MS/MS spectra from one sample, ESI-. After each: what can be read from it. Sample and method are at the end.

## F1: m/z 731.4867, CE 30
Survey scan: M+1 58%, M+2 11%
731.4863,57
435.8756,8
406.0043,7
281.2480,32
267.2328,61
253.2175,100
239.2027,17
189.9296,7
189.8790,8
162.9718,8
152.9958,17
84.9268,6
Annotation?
[M-H]- of PG 16:1_17:1, C39H73O10P (rule-based lipid annotation). Double-bond positions are not determined. Retention 495 s.
Peak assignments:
731.4863 precursor
281.2480 C18H33O2-
267.2328 C17H31O2-
253.2175 C16H29O2-
152.9958 C3H6O5P-

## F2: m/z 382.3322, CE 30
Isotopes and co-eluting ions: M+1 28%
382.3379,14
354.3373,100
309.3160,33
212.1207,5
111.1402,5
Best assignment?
Composition C23H44NO3-; not identified further. (p = 0.96). Retention 496 s.
Peak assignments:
354.3373 C22H44NO2- loss of CO
309.3160 C21H41O- loss of C2H3NO2

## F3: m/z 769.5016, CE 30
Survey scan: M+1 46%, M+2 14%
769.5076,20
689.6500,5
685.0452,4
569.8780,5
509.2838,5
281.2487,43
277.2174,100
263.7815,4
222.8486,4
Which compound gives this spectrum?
Likely formula C42H75O10P ([M-H]-, ion C42H74O10P-). (p = 0.97). Retention 497 s.
Peak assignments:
769.5076 precursor
281.2487 C18H33O2-
277.2174 C18H29O2-

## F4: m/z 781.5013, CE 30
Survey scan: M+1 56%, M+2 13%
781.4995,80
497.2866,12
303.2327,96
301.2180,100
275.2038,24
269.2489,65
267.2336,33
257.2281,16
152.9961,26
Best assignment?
Level 3: PG 37:5 | C43H75O10P | [M-H]-. Only the total of carbons and double bonds is known. Retention 505 s.
Peak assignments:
781.4995 precursor
303.2327 C20H31O2-
301.2180 C20H29O2-
269.2489 C17H33O2-
267.2336 C17H31O2-
257.2281 C19H29-
152.9961 C3H6O5P-

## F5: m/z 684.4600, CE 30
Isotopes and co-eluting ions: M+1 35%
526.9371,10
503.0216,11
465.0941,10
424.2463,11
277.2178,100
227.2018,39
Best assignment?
Likely formula C37H68NO8P ([M-H]-, ion C37H67NO8P-). (p = 0.98). Retention 509 s.
Peak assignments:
424.2463 C19H39NO7P-
277.2178 C18H29O2-
227.2018 C14H27O2-

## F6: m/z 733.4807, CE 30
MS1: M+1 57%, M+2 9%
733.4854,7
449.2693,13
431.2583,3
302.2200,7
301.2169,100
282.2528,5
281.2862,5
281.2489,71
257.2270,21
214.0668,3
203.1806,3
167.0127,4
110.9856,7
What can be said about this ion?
Likely formula C42H71O8P ([M-H]-, ion C42H70O8P-). (p = 0.99). Retention 509 s.
Peak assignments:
733.4854 precursor
301.2169 C20H29O2-
281.2489 C18H33O2-
257.2270 C19H29-
110.9856 CH4O4P-
Possible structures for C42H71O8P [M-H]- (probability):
CCC=CCC=CCC=CCC=CCC=CCCCC(=O)OC(COC(=O)CCCCCCCC=CCCCCCCCC)COP(=O)(O)OC 0.47
CCC=CCC=CCC=CCC=CCC=CCCCC(=O)OCC(COP(=O)(O)OC)OC(=O)CCCCCCCC=CCCCCCCCC (in silico) 0.04
other 0.49

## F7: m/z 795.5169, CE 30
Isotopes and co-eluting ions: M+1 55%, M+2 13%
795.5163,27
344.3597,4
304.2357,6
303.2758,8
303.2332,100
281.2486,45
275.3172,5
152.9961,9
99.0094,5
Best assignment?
Fragments are those of a phosphatidylglycerol (or its isomer BMP). Mass fits PG 18:1_20:4, C44H77O10P, as [M-H]-. Double-bond positions are not determined. Retention 513 s.
Peak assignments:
795.5163 precursor
303.2332 C20H31O2-
281.2486 C18H33O2-
152.9961 C3H6O5P-
99.0094 C4H3O3-

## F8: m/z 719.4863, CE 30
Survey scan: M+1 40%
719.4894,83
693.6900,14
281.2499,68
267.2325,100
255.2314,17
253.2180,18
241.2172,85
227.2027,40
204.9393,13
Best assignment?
Likely formula C38H73O10P ([M-H]-, ion C38H72O10P-). (p = 0.97). Retention 518 s.
Peak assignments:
719.4894 precursor
267.2325 C17H31O2-
253.2180 C16H29O2-
241.2172 C15H29O2-
204.9393 CH2O10P-

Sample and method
Organism: Caenorhabditis elegans
Mass spectrometer: Thermo Orbitrap ID-X Tribrid
This injection: medium: NGM plates with OP50, 51 mM NaCl; method: negative mode lipidomics, C18; time: day 1 adult; material: whole worms (day 1 adults); genotype: osm-8(dr170) mutant; chromatography: Reversed phase; Thermo Accucore Vanquish C18+ UHPLC (100 x 2.1mm, 1.5um)
Dataset: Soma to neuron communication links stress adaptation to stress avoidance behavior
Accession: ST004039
